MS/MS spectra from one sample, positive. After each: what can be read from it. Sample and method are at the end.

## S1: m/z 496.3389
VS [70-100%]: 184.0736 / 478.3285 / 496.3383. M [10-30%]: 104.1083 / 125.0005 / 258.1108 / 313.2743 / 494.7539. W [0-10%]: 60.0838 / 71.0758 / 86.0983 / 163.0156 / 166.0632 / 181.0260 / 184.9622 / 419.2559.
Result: [M+H]+ of LPC 16:0, C24H50NO7P (rule-based lipid annotation). RT = 1.6 min.
Peak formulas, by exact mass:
- 104.1083 C5H14NO+
- 125.0005 C2H6O4P+
- 166.0632 C5H13NO3P+
- 184.0736 C5H15NO4P+
- 258.1108 C8H21NO6P+
- 313.2743 C19H37O3+ (loss of C5H14NO4P)
- 419.2559 C21H40O6P+ (loss of C3H11NO)
- 478.3285 C24H49NO6P+ (loss of H2O)
- 496.3383 precursor

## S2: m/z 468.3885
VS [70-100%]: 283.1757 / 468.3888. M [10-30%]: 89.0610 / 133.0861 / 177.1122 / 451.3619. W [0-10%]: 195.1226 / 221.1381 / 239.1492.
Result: Likely formula C24H50O7 ([M+NH4]+, ion C24H54NO7+). Class: Organooxygen compounds. RT = 1.7 min.
Peak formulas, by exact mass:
- 283.1757 C12H27O7+ (loss of C12H27N)
- 451.3619 C24H51O7+ (loss of NH3)
- 468.3888 precursor
Ranked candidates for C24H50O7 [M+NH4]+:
- Hexaethylene glycol monododecyl ether, CCCCCCCCCCCCOCCOCCOCCOCCOCCOCCO 45%
- CCCCCCCCCCC(C)OCCOCCOCCOCCOCCOCCO (in silico) 4%
- CCCCCCCC(CCCC)OCCOCCOCCOCCOCCOCCO 3%
- none of these 48%

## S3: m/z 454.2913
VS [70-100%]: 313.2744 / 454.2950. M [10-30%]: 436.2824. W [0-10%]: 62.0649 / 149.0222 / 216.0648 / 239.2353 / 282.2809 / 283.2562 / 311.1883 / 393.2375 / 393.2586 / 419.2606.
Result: Level 3: LPE 16:0 | C21H44NO7P | [M+H]+. Branching and the place of the chain on the backbone are not determined. RT = 1.7 min.
Peak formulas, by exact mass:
- 282.2809 C18H36NO+ (loss of C3H9O6P)
- 313.2744 C19H37O3+ (loss of C2H8NO4P)
- 436.2824 C21H43NO6P+ (loss of H2O)
- 454.2950 precursor

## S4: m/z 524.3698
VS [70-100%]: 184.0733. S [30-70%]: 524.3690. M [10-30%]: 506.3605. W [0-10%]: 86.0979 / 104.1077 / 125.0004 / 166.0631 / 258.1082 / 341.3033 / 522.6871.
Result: C26H54NO7P, seen as [M+H]+: LPC 18:0. Compound class: lysophosphatidylcholine. RT = 2.2 min.
Peak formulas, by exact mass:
- 104.1077 C5H14NO+
- 184.0733 C5H15NO4P+
- 506.3605 C26H53NO6P+ (loss of H2O)
- 524.3690 precursor

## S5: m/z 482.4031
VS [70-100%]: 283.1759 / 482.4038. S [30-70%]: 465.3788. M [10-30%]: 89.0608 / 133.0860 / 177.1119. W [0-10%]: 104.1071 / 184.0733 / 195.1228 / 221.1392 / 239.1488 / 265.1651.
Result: Likely formula C25H52O7 ([M+NH4]+, ion C25H56NO7+). Class: Organooxygen compounds. RT = 2.1 min.
Peak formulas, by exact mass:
- 239.1488 C10H23O6+
- 283.1759 C12H27O7+ (loss of C13H29N)
- 465.3788 C25H53O7+ (loss of NH3)
- 482.4038 precursor
Ranked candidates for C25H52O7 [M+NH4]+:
- CCCCCCCCCCCCCOCCOCCOCCOCCOCCOCCO 22%
- CCCCCCCCCCCC(C)OCCOCCOCCOCCOCCOCCO (in silico) 10%
- none of these 68%

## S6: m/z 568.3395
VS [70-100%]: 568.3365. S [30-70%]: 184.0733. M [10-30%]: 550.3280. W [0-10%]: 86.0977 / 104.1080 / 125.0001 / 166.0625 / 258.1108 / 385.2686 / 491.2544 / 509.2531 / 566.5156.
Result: Level 3: LPC 22:6 | C30H50NO7P | [M+H]+. Double-bond position and branching are not determined. RT = 1.3 min.
Peak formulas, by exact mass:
- 104.1080 C5H14NO+
- 125.0001 C2H6O4P+
- 184.0733 C5H15NO4P+
- 550.3280 C30H49NO6P+ (loss of H2O)
- 568.3365 precursor

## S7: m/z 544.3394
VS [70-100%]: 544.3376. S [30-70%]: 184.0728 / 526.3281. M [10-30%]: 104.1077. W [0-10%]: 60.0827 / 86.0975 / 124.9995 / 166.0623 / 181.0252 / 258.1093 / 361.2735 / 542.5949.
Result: LPC 20:4, C28H50NO7P, [M+H]+; lysophosphatidylcholine by its class-specific fragments. Double-bond position and branching are not determined. RT = 1.3 min.
Peak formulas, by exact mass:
- 86.0975 C5H12N+
- 104.1077 C5H14NO+
- 124.9995 C2H6O4P+
- 184.0728 C9H12O4+•
- 526.3281 C28H49NO6P+ (loss of H2O)
- 544.3376 precursor

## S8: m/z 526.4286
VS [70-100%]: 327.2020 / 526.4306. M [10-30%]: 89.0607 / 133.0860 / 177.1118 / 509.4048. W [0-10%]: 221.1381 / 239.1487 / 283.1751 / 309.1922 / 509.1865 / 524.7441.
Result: Likely formula C27H56O8 ([M+NH4]+, ion C27H60NO8+). Class: Organooxygen compounds. RT = 2.0 min.
Peak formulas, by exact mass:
- 283.1751 C12H27O7+
- 327.2020 C14H31O8+ (loss of C13H29N)
- 509.4048 C27H57O8+ (loss of NH3)
- 526.4306 precursor

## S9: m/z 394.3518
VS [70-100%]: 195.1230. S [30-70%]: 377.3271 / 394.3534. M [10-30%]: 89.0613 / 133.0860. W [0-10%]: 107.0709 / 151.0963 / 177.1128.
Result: Likely formula C21H44O5 ([M+NH4]+, ion C21H48NO5+). Class: Organooxygen compounds. RT = 2.2 min.
Peak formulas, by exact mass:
- 195.1230 C8H19O5+ (loss of C13H29N)
- 377.3271 C21H45O5+ (loss of NH3)
- 394.3534 precursor
Ranked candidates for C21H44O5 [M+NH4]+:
- 2-[2-[2-(2-tridecoxyethoxy)ethoxy]ethoxy]ethanol, CCCCCCCCCCCCCOCCOCCOCCOCCO 26%
- 2-[2-[2-[2-(11-methyldodecoxy)ethoxy]ethoxy]ethoxy]ethanol, CC(C)CCCCCCCCCCOCCOCCOCCOCCO 3%
- none of these 71%

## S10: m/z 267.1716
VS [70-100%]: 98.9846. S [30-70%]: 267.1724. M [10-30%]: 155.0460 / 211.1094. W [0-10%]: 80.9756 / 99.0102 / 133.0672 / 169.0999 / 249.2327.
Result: Tributyl phosphate, CCCCOP(=O)(OCCCC)OCCCC; C12H27O4P, [M+H]+. No standard was run. Class: Organic phosphoric acids and derivatives. RT = 1.2 min.
Peak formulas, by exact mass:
- 98.9846 H4O4P+ (loss of C12H24)
- 211.1094 C8H20O4P+ from *OP(=O)(OCCCC)OCCCC
- 267.1724 precursor
Ranked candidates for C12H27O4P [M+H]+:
- Tributyl phosphate, CCCCOP(=O)(OCCCC)OCCCC 92%
- none of these 8%

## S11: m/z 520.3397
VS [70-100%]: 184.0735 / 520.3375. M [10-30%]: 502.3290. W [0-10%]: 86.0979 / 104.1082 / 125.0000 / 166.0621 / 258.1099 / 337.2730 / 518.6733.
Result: LPC 18:2, C26H50NO7P, [M+H]+; lysophosphatidylcholine by its class-specific fragments. The chain is known only by its carbons and double bonds. RT = 1.2 min.
Peak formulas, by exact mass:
- 104.1082 C5H14NO+
- 125.0000 C2H6O4P+
- 184.0735 C5H15NO4P+
- 502.3290 C26H49NO6P+ (loss of H2O)
- 520.3375 precursor

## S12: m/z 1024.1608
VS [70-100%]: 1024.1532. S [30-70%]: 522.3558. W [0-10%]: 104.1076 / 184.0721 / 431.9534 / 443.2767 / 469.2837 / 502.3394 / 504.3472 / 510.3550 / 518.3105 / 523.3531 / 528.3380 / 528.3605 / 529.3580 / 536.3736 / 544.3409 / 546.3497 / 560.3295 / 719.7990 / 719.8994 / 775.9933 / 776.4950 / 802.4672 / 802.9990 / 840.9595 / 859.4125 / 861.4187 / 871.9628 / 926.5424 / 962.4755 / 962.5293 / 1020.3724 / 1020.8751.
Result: Unknown. RT = 1.8 min

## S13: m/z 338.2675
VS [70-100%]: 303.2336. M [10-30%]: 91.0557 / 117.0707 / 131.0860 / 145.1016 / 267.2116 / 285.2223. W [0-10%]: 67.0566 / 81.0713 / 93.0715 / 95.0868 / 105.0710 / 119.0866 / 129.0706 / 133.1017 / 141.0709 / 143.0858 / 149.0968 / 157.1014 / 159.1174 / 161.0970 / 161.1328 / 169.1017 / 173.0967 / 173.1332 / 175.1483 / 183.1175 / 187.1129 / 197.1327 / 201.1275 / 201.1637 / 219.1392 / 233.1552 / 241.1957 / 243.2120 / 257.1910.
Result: Composition C20H36NO3+; not identified further. RT = 0.8 min.
Peak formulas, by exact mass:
- 105.0710 C8H9+
- 117.0707 C9H9+
- 119.0866 C9H11+
- 129.0706 C10H9+
- 131.0860 C10H11+
- 133.1017 C10H13+
- 141.0709 C11H9+ (loss of C9H27NO3)
- 143.0858 C11H11+ (loss of C9H25NO3)
- 145.1016 C11H13+ (loss of C9H23NO3)
- 157.1014 C12H13+ (loss of C8H23NO3)
- 159.1174 C12H15+ (loss of C8H21NO3)
- 161.0970 C11H13O+ (loss of C9H23NO2)
- 161.1328 C12H17+ (loss of C8H19NO3)
- 169.1017 C13H13+ (loss of C7H23NO3)
- 173.0967 C12H13O+ (loss of C8H23NO2)
- 173.1332 C13H17+ (loss of C7H19NO3)
- 175.1483 C13H19+ (loss of C7H17NO3)
- 183.1175 C14H15+ (loss of C6H21NO3)
- 241.1957 C18H25+ (loss of C2H11NO3)
- 243.2120 C18H27+ (loss of C2H9NO3)
- 257.1910 C18H25O+ (loss of C2H11NO2)
- 267.2116 C20H27+ (loss of H9NO3)
- 285.2223 C20H29O+ (loss of 2 H2O + NH3)
- 303.2336 C20H31O2+ (loss of H2O + NH3)

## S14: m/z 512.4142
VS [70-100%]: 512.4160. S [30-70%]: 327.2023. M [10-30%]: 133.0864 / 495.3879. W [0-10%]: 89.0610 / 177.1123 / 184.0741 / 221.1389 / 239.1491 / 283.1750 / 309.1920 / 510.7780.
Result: Likely formula C26H54O8 ([M+NH4]+, ion C26H58NO8+). Class: Organooxygen compounds. RT = 1.7 min.
Peak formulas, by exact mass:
- 133.0864 C6H13O3+
- 177.1123 C8H17O4+
- 327.2023 C14H31O8+ (loss of C12H27N)
- 495.3879 C26H55O8+ (loss of NH3)
- 512.4160 precursor
Ranked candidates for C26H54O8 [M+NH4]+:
- Dodecylheptaglycol, CCCCCCCCCCCCOCCOCCOCCOCCOCCOCCOCCO 18%
- CCCCCCCCCCC(C)OCCOCCOCCOCCOCCOCCOCCO (in silico) 7%
- CCCCCCCC(CCCC)OCCOCCOCCOCCOCCOCCOCCO 6%
- none of these 69%

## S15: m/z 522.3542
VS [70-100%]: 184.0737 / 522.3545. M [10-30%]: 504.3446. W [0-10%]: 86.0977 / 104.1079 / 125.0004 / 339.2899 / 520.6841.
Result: LPC 18:1, C26H52NO7P, [M+H]+; lysophosphatidylcholine by its class-specific fragments. Double-bond position and branching are not determined. RT = 1.7 min.
Peak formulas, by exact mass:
- 104.1079 C5H14NO+
- 125.0004 C2H6O4P+
- 184.0737 C5H15NO4P+
- 504.3446 C26H51NO6P+ (loss of H2O)
- 522.3545 precursor

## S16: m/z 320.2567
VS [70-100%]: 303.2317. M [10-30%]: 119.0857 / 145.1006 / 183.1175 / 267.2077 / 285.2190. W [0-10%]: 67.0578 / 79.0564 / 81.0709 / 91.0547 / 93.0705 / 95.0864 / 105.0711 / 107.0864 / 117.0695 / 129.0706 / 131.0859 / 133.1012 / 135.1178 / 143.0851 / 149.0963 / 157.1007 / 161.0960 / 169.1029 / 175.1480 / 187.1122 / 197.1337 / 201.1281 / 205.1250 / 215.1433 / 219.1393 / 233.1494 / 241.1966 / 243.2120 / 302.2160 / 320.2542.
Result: Composition C20H34NO2+; not identified further. RT = 0.8 min.
Peak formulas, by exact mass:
- 81.0709 C6H9+
- 91.0547 C7H7+
- 93.0705 C7H9+
- 95.0864 C7H11+
- 105.0711 C8H9+
- 107.0864 C8H11+
- 117.0695 C9H9+
- 119.0857 C9H11+
- 129.0706 C10H9+ (loss of C10H25NO2)
- 131.0859 C10H11+ (loss of C10H23NO2)
- 133.1012 C10H13+ (loss of C10H21NO2)
- 135.1178 C10H15+ (loss of C10H19NO2)
- 143.0851 C11H11+ (loss of C9H23NO2)
- 145.1006 C11H13+ (loss of C9H21NO2)
- 149.0963 C10H13O+ (loss of C10H21NO)
- 157.1007 C12H13+ (loss of C8H21NO2)
- 161.0960 C11H13O+ (loss of C9H21NO)
- 175.1480 C13H19+ (loss of C7H15NO2)
- 219.1393 C14H19O2+ (loss of C6H15N)
- 243.2120 C18H27+ (loss of C2H7NO2)
- 303.2317 C20H31O2+ (loss of NH3)

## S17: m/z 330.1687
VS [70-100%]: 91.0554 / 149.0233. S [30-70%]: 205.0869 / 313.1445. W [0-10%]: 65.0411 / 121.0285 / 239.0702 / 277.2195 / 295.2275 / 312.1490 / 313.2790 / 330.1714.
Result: Benzyl butyl phthalate, CCCCOC(=O)c1ccccc1C(=O)OCc1ccccc1 or a close isomer (C19H20O4, [M+NH4]+). Class: Benzene and substituted derivatives. RT = 1.1 min.
Peak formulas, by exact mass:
- 91.0554 C7H7+
- 149.0233 C8H5O3+ (loss of C11H19NO)
- 205.0869 C12H13O3+ (loss of C7H11NO)
- 313.1445 C19H21O4+ (loss of NH3)
- 330.1714 precursor
Ranked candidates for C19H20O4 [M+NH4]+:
- Benzyl butyl phthalate, CCCCOC(=O)c1ccccc1C(=O)OCc1ccccc1 99%
- none of these 1%

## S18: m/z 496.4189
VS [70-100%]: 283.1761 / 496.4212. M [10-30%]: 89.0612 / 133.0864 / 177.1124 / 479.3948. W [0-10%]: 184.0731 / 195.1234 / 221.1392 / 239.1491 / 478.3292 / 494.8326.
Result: Likely formula C26H54O7 ([M+NH4]+, ion C26H58NO7+). Class: Organooxygen compounds. RT = 2.5 min.
Peak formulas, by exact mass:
- 283.1761 C12H27O7+
- 479.3948 C26H55O7+ (loss of NH3)
- 496.4212 precursor
Ranked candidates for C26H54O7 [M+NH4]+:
- 3,6,9,12,15,18-Hexaoxadotriacontan-1-ol, CCCCCCCCCCCCCCOCCOCCOCCOCCOCCOCCO 30%
- CCCCCCCCCCCCC(C)OCCOCCOCCOCCOCCOCCO (in silico) 7%
- none of these 63%

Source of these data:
Source: Rattus norvegicus
Study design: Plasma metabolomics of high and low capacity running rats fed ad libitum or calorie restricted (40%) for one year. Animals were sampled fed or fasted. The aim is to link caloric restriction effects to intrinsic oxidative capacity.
Sample metadata: method: reversed phase LC-QTOF; treatment: ad libitum feeding; feeding state: Fast; material: plasma; genotype: high capacity runner; time: 52 weeks of diet
Data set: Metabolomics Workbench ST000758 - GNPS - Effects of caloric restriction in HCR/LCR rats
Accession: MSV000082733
